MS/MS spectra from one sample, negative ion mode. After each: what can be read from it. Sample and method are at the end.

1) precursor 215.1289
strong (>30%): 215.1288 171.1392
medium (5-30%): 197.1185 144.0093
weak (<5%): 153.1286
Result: Ion C11H19O4-, likely [M-H]- of C11H20O4; structure open. Estimated probability 0.97. Energy setting: 27.5.
Peak assignments: m/z 171.1392 C10H19O2- (loss of CO2) | m/z 197.1185 C11H17O3- (loss of H2O) | m/z 215.1288 C11H19O4- (precursor)

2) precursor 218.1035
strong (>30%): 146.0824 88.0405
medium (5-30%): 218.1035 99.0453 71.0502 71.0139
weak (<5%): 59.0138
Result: [M-H]-, C9H17NO5, CC(C)(CO)C(O)C(=O)NCCC(=O)O, pantothenic acid [level 2]. Energy setting: 27.5.
Peak assignments: m/z 59.0138 C2H3O2- acetate or sugar cross-ring ion | m/z 71.0139 C3H3O2- | m/z 71.0502 C4H7O- from *C(C)(C)CO | m/z 88.0405 C3H6NO2- | m/z 99.0453 C5H7O2- | m/z 146.0824 C6H12NO3- from *NC(=O)C(O)C(C)(C)CO | m/z 218.1035 C9H16NO5- (precursor)

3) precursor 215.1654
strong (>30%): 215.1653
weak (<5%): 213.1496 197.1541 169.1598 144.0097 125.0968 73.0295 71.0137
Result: The ion is C12H23O3-. Estimated probability 1.00. Energy setting: 27.5.
Peak assignments: m/z 71.0137 C3H3O2- | m/z 73.0295 C3H5O2- | m/z 125.0968 C8H13O- (loss of C4H10O2) | m/z 169.1598 C11H21O- (loss of CH2O2) | m/z 197.1541 C12H21O2- (loss of H2O) | m/z 215.1653 C12H23O3- (precursor)

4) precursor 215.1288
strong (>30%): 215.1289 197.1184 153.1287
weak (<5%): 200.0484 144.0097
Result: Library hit: Undecanedioic acid; C11H20O4; [M-H]-; O=C(O)CCCCCCCCCC(=O)O. Shorthand FA 11:1;O2. Isomers are not excluded. Energy setting: 27.5.
Peak assignments: m/z 153.1287 C10H17O- (loss of CH2O3) | m/z 197.1184 C11H17O3- (loss of H2O) | m/z 215.1289 C11H19O4- (precursor)

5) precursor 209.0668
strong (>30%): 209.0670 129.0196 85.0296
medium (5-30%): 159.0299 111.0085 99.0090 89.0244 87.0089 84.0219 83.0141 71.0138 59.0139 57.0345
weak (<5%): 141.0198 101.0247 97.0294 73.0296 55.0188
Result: Ion C7H13O7-, likely [M-H]- of C7H14O7; structure open. Estimated probability 0.99. Energy setting: 27.5.
Ranked candidates for C7H14O7 [M-H]-: 2,4,5,6-tetrahydroxy-3-methoxyhexanoic acid, COC(C(O)C(=O)O)C(O)C(O)CO (in silico) (12%) | COC(CO)C(O)C(O)C(O)C(=O)O (in silico) (3%) | something else (85%)
Peak assignments: m/z 55.0188 C3H3O- | m/z 57.0345 C3H5O- | m/z 59.0139 C2H3O2- | m/z 71.0138 C3H3O2- | m/z 73.0296 C3H5O2- | m/z 83.0141 C4H3O2- | m/z 85.0296 C4H5O2- | m/z 87.0089 C3H3O3- | m/z 89.0244 C3H5O3- | m/z 99.0090 C4H3O3- | m/z 111.0085 C5H3O3- (loss of C2H10O4) | m/z 129.0196 C5H5O4- (loss of C2H8O3) | m/z 141.0198 C6H5O4- (loss of CH8O3) | m/z 159.0299 C6H7O5- (loss of CH6O2) | m/z 209.0670 C7H13O7- (precursor)

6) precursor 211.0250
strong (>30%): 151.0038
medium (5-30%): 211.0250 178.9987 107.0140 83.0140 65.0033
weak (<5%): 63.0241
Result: The ion is C9H7O6-. Estimated probability 1.00. Energy setting: 27.5.
Peak assignments: m/z 65.0033 C4HO- | m/z 83.0140 C4H3O2- | m/z 211.0250 C9H7O6- (precursor)

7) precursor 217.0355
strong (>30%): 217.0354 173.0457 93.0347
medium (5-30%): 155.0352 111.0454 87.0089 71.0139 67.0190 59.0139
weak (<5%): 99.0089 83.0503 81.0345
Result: Ion C8H9O7-, likely [M-H]- of C8H10O7; structure open. Estimated probability 0.99. Energy setting: 27.5.
Ranked candidates for C8H10O7 [M-H]-: O=C(O)C1C2OC(C(O)C2O)C1C(=O)O (13%) | something else (87%)
Peak assignments: m/z 59.0139 C2H3O2- | m/z 67.0190 C4H3O- | m/z 71.0139 C3H3O2- | m/z 83.0503 C5H7O- | m/z 87.0089 C3H3O3- | m/z 93.0347 C6H5O- | m/z 99.0089 C4H3O3- | m/z 111.0454 C6H7O2- | m/z 155.0352 C7H7O4- (loss of CH2O3) | m/z 173.0457 C7H9O5- (loss of CO2) | m/z 217.0354 C8H9O7- (precursor)

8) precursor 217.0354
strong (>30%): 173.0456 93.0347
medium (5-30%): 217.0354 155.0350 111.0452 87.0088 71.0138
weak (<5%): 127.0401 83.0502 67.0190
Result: Ion C8H9O7-, likely [M-H]- of C8H10O7; structure open. Estimated probability 0.99. Energy setting: 27.5.
Ranked candidates for C8H10O7 [M-H]-: O=C(O)C1C2OC(C(O)C2O)C1C(=O)O (13%) | something else (87%)
Peak assignments: m/z 67.0190 C4H3O- | m/z 71.0138 C3H3O2- | m/z 87.0088 C3H3O3- | m/z 93.0347 C6H5O- | m/z 111.0452 C6H7O2- | m/z 155.0350 C7H7O4- (loss of CH2O3) | m/z 173.0456 C7H9O5- (loss of CO2) | m/z 217.0354 C8H9O7- (precursor)

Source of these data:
Species named by the depositors: Ilex latifolia
Instrument: Q Exactive
Dataset: Reference metabolome of Ilex latifolia, several tissues, redundant spectra removed
